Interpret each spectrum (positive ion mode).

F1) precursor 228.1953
tall (40-100%):
83.0858 [C6H11+],95.0856 [C7H11+],109.1011 [C8H13+],175.1476 [C13H19+ (2 H2O + NH3 lost)],193.1580 [C13H21O+ (H2O + NH3 lost)]
medium (10-40%):
67.0545 [C5H7+],69.0704 [C5H9+],81.0702 [C6H9+],97.0647 [C6H9O+],97.1013 [C7H13+],111.0803 [C7H11O+],119.0856 [C9H11+],123.1163 [C9H15+],133.1010 [C10H13+ (C3H13NO2 lost)],151.1474 [C11H19+ (C2H7NO2 lost)],163.9647,181.9497,211.1689 [C13H23O2+ (NH3 lost)],228.1975 [C13H26NO2+ precursor]
short (0-10%):
71.0495 [C4H7O+],85.0651 [C5H9O+],93.0702 [C7H9+],100.1121 [C6H14N+],111.1165 [C8H15+],115.0753 [C6H11O2+],116.9511,135.1163 [C10H15+ (C3H11NO2 lost)],137.0953,141.0907 [C8H13O2+ (C5H13N lost)],142.9905,147.1161 [C11H15+ (C2H11NO2 lost)],149.1320 [C11H17+ (C2H9NO2 lost)],155.1056 [C9H15O2+ (C4H11N lost)],163.9401,186.9559,210.1666
Result: Composition C13H26NO2+; not identified further. Class: Fatty Acyls. (p = 1.00). RT 11.5 min.

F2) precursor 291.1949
tall (40-100%):
291.1944 [C18H27O3+ precursor]
medium (10-40%):
81.0702 [C6H9+],119.0854 [C9H11+],273.1840 [C18H25O2+ (H2O lost)]
short (0-10%):
55.0547 [C4H7+],67.0548 [C5H7+],79.0545 [C6H7+],83.0857 [C6H11+],93.0700 [C7H9+],95.0493 [C6H7O+],95.0855 [C7H11+],97.1012 [C7H13+],105.0701 [C8H9+],107.0856 [C8H11+],109.0648 [C7H9O+],109.1013 [C8H13+],117.0697 [C9H9+],121.0647 [C8H9O+],121.1011 [C9H13+],125.0958 [C8H13O+],131.0851 [C10H11+],135.0802 [C9H11O+],143.0852 [C11H11+],145.1007 [C11H13+],147.0800 [C10H11O+],149.0959 [C10H13O+],157.1008 [C12H13+],159.1163 [C12H15+],161.0952 [C11H13O+],171.1167 [C13H15+],189.1115,217.1581,223.1323,227.1794 [C17H23+ (CH2O2 + H2O lost)],249.1478,255.1738 [C18H23O+ (2 H2O lost)]
Result: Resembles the [M+H-2H2O]+ spectrum of FA 18:2;O3 (m/z 293.2111); the precursor differs by -H2. Ion formula C18H27O3+. The formula is firmer than the structure. RT 11.5 min.

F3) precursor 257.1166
tall (40-100%):
59.0497 [C3H7O+],199.0748 [C13H11O2+ (C3H6O lost)],215.1059 [C14H15O2+ (C2H2O lost)],257.1163 [C16H17O3+ precursor]
medium (10-40%):
187.0748 [C12H11O2+ (C4H6O lost)],214.0982 [C14H14O2+•],227.1060 [C15H15O2+ (CH2O lost)],239.1059 [C16H15O2+ (H2O lost)]
short (0-10%):
69.0338 [C4H5O+],163.0390 [C9H7O3+ (C7H10 lost)],173.0594 [C11H9O2+ (C5H8O lost)],183.0800 [C13H11O+ (C3H6O2 lost)],197.0955 [C14H13O+ (C2H4O2 lost)],201.0539 [C12H9O3+ (C4H8 lost)],211.1104 [C15H15O+ (CH2O2 lost)],213.0902 [C14H13O2+ (C2H4O lost)],215.0701 [C13H11O3+ (C3H6 lost)],225.0901 [C15H13O2+ (CH4O lost)],229.1218 [C15H17O2+ (CO lost)]
Result: Composition C16H17O3+; not identified further. (p = 0.98). RT 11.7 min.

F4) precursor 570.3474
tall (40-100%):
85.0287 [C4H5O2+],109.0284 [C6H5O2+],181.0703 [C6H13O6+],389.2521 [C20H37O7+],407.2626 [C20H39O8+]
medium (10-40%):
71.0496 [C4H7O+],81.0338 [C5H5O+],111.0440 [C6H7O2+],127.0387 [C6H7O3+],129.0544 [C6H9O3+],145.0491 [C6H9O4+],163.0594 [C6H11O5+],191.1791 [C14H23+],205.0700 [C8H13O6+],209.1894 [C14H25O+],227.2001 [C14H27O2+],371.2405
short (0-10%):
95.0859 [C7H11+],96.9952,99.0442 [C5H7O2+],109.1011 [C8H13+],121.1013 [C9H13+],135.1159 [C10H15+],139.1115 [C9H15O+],147.0650 [C6H11O4+],164.0910 [C6H14NO4+],273.0963 [C12H17O7+]
Result: Ion C26H52NO12+, likely [M+NH4]+ of C26H48O12; structure open. (p = 0.98). RT 11.8 min.

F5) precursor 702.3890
tall (40-100%):
109.0285 [C6H5O2+],389.2521 [C20H37O7+],407.2626 [C20H39O8+]
medium (10-40%):
81.0338 [C5H5O+],85.0287 [C4H5O2+],163.0598 [C6H11O5+],181.0702 [C6H13O6+],191.1792 [C14H23+],205.0704 [C8H13O6+],209.1894 [C14H25O+],227.1999 [C14H27O2+],371.2422 [C20H35O6+]
short (0-10%):
71.0497 [C4H7O+],97.0285 [C5H5O2+],99.0441 [C5H7O2+],111.0440 [C6H7O2+],115.0387 [C5H7O3+],127.0388 [C6H7O3+],129.0543 [C6H9O3+],145.0489 [C6H9O4+],225.0752 [C11H13O5+],279.1072 [C11H19O8+],351.1275 [C14H23O10+],535.3093 [C26H47O11+],553.3149
Result: Ion C31H60NO16+, likely [M+NH4]+ of C31H56O16; structure open. (p = 0.99). RT 11.8 min.

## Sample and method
Source: Solanum
MS platform: Q Exactive Plus
Preparation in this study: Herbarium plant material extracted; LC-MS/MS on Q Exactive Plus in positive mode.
Material: herbarium plant specimen
Method: positive mode, Q Exactive Plus
Dataset: RFA Herbarium Solanum samples 2018
Keywords: Solanum, Herbarium
Repository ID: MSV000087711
